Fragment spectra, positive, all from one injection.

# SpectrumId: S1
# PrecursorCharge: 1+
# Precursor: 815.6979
(184.0736, 999)
(86.0971, 180) = C5H12N+
(125.0001, 116) = C2H6O4P+
Result: [M+H]+ of SM 42:1;O2, C47H95N2O6P (rule-based lipid annotation). It comes off at 15.4 min.

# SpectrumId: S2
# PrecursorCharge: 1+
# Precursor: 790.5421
(367.3359, 999) = C27H43+
(81.0706, 833) = C6H9+
(95.0861, 804) = C7H11+
(403.3132, 719)
(69.0706, 644) = C5H9+
(83.0862, 579) = C6H11+
(281.2476, 536) = C18H33O2+
(184.0735, 531)
(97.1018, 523) = C7H13+
(109.1016, 501) = C8H13+
(71.0863, 467) = C5H11+
(159.1169, 455) = C12H15+
(263.2370, 443) = C18H31O+
(102.1282, 440) = C6H16N+
Result: Precursor ion composition C45H77NO8P+; no structure assigned. It comes off at 15.5 min.

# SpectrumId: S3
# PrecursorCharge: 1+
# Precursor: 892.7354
(95.0861, 999) = C7H11+
(399.3624, 991) = C28H47O+
(81.0706, 965) = C6H9+
(67.0550, 703) = C5H7+
(367.3359, 686) = C27H43+
(93.0705, 643) = C7H9+
(597.4886, 634) = C39H65O4+
(159.1170, 610) = C12H15+
(109.1016, 457) = C8H13+
(107.0860, 424) = C8H11+
(79.0549, 373) = C6H7+
(121.1016, 355) = C9H13+
(403.3127, 353) = C25H41NO3+•
(69.0706, 343) = C5H9+
Result: The ion is C57H98NO6+. Likely class: Glycerolipids. It comes off at 15.3 min.

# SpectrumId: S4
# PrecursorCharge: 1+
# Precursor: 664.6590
(264.2687, 999) = C18H34N+
(646.6504, 322) = C43H84NO2+ (loss of H2O)
(278.2844, 178) = C19H36N+
(82.0659, 126) = C5H8N+
(265.2722, 115)
(292.3004, 110) = C20H38N+
(282.2794, 109) = C18H36NO+
(647.6527, 80)
(252.2687, 75) = C17H34N+
(369.3516, 73)
(81.0706, 60) = C6H9+
(628.6389, 57) = C43H82NO+ (loss of 2 H2O)
(59.0613, 51)
(95.0862, 50) = C7H11+
Result: Cer 18:1;O2/25:0, C43H85NO3, [M+H]+; ceramide by its class-specific fragments. It comes off at 15.2 min.

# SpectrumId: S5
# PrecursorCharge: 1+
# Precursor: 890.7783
(88.1127, 999)
(95.0861, 214) = C7H11+
(81.0706, 180) = C6H9+
(399.3626, 176) = C28H47O+
(67.0550, 138) = C5H7+
(575.5046, 123) = C37H67O4+
(367.3362, 109) = C27H43+
(109.1016, 109) = C8H13+
(617.5143, 92) = C39H69O5+
(69.0706, 89) = C5H9+
(403.3130, 83)
(83.0862, 76) = C6H11+
(93.0705, 71) = C7H9+
(71.0863, 70) = C5H11+
Result: The ion is C55H104NO7+. It comes off at 15.4 min.

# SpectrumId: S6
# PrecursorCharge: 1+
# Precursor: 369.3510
(369.3517, 999) = C27H45+ precursor
(161.1326, 408) = C12H17+
(81.0706, 397) = C6H9+
(147.1170, 389) = C11H15+
(95.0861, 373) = C7H11+
(135.1171, 304) = C10H15+
(109.1016, 280) = C8H13+
(149.1328, 191) = C11H17+
(83.0862, 176) = C6H11+
(107.0860, 164) = C8H11+
(175.1481, 154) = C13H19+
(105.0704, 143) = C8H9+
(69.0706, 142) = C5H9+
(93.0705, 133) = C7H9+
Result: The ion is C27H45+. Likely class: Steroids and steroid derivatives. It comes off at 15.4 min.

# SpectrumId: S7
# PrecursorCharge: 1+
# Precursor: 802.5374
(184.0735, 999)
(59.0612, 266)
(367.3362, 226) = C27H43+
(86.0970, 184) = C5H12N+
(81.0705, 173) = C6H9+
(279.2320, 173) = C18H31O2+
(95.0860, 168) = C7H11+
(125.0001, 106) = C2H6O4P+
(109.1016, 96) = C8H13+
(347.2350, 92) = C18H36O4P+
(67.0550, 77) = C5H7+
(403.3130, 77)
(159.1168, 76) = C12H15+
(185.0771, 74)
Result: Level 3: PC 38:8 | C46H76NO8P | [M+H]+. It comes off at 15.1 min.

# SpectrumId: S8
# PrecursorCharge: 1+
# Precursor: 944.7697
(599.5038, 999) = C39H67O4+
(81.0706, 920) = C6H9+
(67.0550, 753) = C5H7+
(95.0861, 675) = C7H11+
(93.0705, 412) = C7H9+
(79.0549, 398) = C6H7+
(91.0549, 370) = C7H7+
(647.5068, 368) = C43H67O4+
(109.1017, 312) = C8H13+
(907.7378, 256)
(107.0860, 234) = C8H11+
(600.5073, 234)
(121.1015, 226) = C9H13+
(908.7400, 225)
Result: triacylglycerol; TG 58:10; C61H98O6; [M+NH4]+. It comes off at 15.6 min.

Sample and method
Sample origin: Homo sapiens
Acquired on: Q-Exactive
Study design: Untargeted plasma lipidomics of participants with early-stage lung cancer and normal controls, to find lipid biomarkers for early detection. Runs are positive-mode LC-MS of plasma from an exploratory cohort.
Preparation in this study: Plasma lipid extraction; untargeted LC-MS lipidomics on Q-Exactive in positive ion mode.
Clinical group: normal control
Method: positive mode LC-MS, Q-Exactive
Material: plasma
Title: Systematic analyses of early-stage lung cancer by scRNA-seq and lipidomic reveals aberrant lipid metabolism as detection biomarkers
